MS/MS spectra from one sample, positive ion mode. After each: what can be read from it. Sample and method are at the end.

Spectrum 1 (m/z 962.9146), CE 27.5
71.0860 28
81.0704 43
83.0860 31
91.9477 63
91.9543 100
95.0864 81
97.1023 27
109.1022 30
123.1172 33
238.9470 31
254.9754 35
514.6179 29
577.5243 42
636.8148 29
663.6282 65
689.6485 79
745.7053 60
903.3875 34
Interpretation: Lipid: TG 58:1 (C61H116O6, [M+NH4]+). Eluted at 1345 s.
Fragment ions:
  745.7053 C49H93O4+
  689.6485 C45H85O4+
  663.6282 C43H83O4+
  577.5243 C37H69O4+
  123.1172 C9H15+
  109.1022 C8H13+
  97.1023 C7H13+
  95.0864 C7H11+
  83.0860 C6H11+
  81.0704 C6H9+
  71.0860 C5H11+

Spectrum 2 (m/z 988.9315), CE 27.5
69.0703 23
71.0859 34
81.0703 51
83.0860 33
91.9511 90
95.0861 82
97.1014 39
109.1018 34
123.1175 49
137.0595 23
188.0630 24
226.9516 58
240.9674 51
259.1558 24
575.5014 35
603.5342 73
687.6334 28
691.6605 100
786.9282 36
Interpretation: Level 3: TG 60:2 | C63H118O6 | [M+NH4]+. Only the total of carbons and double bonds is known. Eluted at 1345 s.
Fragment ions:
  691.6605 C45H87O4+
  687.6334 C45H83O4+
  603.5342 C39H71O4+
  259.1558 C13H23O5+
  137.0595 C8H9O2+
  123.1175 C9H15+
  109.1018 C8H13+
  97.1014 C7H13+
  95.0861 C7H11+
  83.0860 C6H11+
  81.0703 C6H9+
  71.0859 C5H11+
  69.0703 C5H9+

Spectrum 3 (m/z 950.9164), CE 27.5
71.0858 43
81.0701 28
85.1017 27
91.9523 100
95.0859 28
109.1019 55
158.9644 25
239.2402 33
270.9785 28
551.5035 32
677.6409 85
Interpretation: Lipid: TG 57:0 (C60H116O6, [M+NH4]+). Sum composition; the individual chains are not resolved. Eluted at 1350 s.
Fragment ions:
  551.5035 C35H67O4+
  109.1019 C8H13+
  95.0859 C7H11+
  85.1017 C6H13+
  81.0701 C6H9+
  71.0858 C5H11+

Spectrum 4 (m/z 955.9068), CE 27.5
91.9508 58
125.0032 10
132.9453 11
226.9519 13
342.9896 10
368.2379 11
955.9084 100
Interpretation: No confident match or formula. Eluted at 1387 s.

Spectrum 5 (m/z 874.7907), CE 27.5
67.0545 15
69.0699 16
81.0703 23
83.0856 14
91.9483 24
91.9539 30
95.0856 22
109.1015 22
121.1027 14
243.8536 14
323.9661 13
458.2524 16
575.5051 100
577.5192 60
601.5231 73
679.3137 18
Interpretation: [M+NH4]+ of TG 52:3, C55H100O6 (rule-based lipid annotation). Only the total of carbons and double bonds is known. Eluted at 1398 s.
Fragment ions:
  601.5231 C39H69O4+
  577.5192 C37H69O4+
  575.5051 C37H67O4+
  121.1027 C9H13+
  109.1015 C8H13+
  95.0856 C7H11+
  83.0856 C6H11+
  81.0703 C6H9+
  69.0699 C5H9+
  67.0545 C5H7+

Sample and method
Instrument: Thermo Q Exactive Orbitrap
Run type: pooled QC
Sample metadata: material: Blood (plasma); chromatography: Reversed phase; Thermo Acclaim C30 (150 x 2.1mm,3um)
Data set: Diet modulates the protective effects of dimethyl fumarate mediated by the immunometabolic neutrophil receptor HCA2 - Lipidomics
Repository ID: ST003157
